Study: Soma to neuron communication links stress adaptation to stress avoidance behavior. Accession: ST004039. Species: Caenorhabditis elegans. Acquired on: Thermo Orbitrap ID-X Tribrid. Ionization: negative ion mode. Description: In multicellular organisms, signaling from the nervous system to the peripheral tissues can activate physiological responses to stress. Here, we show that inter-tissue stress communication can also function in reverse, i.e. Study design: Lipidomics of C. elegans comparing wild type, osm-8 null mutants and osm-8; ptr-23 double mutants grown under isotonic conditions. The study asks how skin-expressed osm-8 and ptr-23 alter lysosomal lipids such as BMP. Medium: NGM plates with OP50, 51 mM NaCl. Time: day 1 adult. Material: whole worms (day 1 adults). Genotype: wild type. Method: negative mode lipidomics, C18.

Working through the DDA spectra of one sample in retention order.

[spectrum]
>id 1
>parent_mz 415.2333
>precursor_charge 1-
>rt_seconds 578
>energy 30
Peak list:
57.031	15
59.014	100 C2H3O2-
118.077	17
143.072	23 C7H11O3-
Assignment: The ion is C21H35O8-.

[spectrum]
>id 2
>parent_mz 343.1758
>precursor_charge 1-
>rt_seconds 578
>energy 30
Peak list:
59.014	100 C2H3O2-
59.017	17
158.872	19
Assignment: The ion is C17H27O7-.

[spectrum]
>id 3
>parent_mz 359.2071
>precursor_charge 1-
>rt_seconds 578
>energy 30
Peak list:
59.014	100 C2H3O2-
87.009	13 C3H3O3-
87.045	18 C4H7O2-
97.066	16 C6H9O-
169.089	13
291.810	16
298.960	12
Assignment: The ion is C18H31O7-.

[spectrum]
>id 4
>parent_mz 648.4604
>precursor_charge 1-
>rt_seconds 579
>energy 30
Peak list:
140.012	5 C2H7NO4P-
196.038	3
199.170	8 C12H23O2-
213.186	7 C13H25O2-
227.202	62 C14H27O2-
228.205	3
241.217	100 C15H29O2-
242.220	5
255.233	4
269.248	3
424.247	4
648.463	11 precursor
Assignment: [M-H]- of PE 14:0_15:0, C34H68NO8P (rule-based lipid annotation).

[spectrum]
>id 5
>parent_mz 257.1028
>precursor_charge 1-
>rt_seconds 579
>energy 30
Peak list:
57.035	63 C3H5O-
87.009	100 C3H3O3-
153.092	49 C9H13O2-
257.104	92 precursor
Assignment: The ion is C12H17O6-.

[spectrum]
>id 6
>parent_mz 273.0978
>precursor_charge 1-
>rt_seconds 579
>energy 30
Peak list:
59.014	100 C2H3O2-
87.009	35 C3H3O3-
94.123	18
169.087	23 C9H13O3-
213.078	80
273.099	71 precursor
Assignment: The ion is C12H17O7-.

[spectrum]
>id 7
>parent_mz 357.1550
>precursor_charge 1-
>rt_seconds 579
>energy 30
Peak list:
57.035	28 C3H5O-
59.014	100 C2H3O2-
65.031	24
87.009	53 C3H3O3-
143.072	36 C7H11O3-
143.153	29
Assignment: The ion is C17H25O8-.

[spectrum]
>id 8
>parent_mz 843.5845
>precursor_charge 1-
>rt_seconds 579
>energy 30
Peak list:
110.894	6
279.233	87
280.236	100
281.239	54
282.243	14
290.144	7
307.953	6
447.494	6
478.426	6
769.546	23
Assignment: Unknown.

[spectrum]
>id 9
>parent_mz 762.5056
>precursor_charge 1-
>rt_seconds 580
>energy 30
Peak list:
140.013	6 C2H7NO4P-
144.174	5
168.043	25 C4H11NO4P-
187.842	5
277.217	78 C18H29O2-
279.233	12 C18H31O2-
303.234	17 C20H31O2-
305.248	100 C20H33O2-
305.289	9
306.253	17
307.262	7
502.753	5
568.265	5
687.542	31
688.547	98
762.507	8 precursor
Assignment: Fragments are those of a phosphatidylethanolamine. Mass fits PE 18:3_20:3, C43H74NO8P, as [M-H]-.

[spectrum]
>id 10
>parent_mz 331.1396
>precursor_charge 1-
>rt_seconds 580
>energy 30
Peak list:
59.014	100 C2H3O2-
87.009	14 C3H3O3-
167.179	9
271.120	19
Assignment: The ion is C15H23O8-.

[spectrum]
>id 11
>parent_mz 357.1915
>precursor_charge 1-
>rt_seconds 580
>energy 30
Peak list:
59.014	100 C2H3O2-
87.009	52 C3H3O3-
97.066	27 C6H9O-
143.072	40 C7H11O3-
176.927	26
197.013	21
357.188	35 precursor
Assignment: The ion is C18H29O7-.

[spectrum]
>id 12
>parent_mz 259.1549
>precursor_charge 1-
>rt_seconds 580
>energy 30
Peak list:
57.035	19 C3H5O-
59.014	70 C2H3O2-
73.029	23 C3H5O2-
87.008	100 C3H3O3-
99.045	36 C5H7O2-
259.156	70 precursor
Assignment: The ion is C13H23O5-.
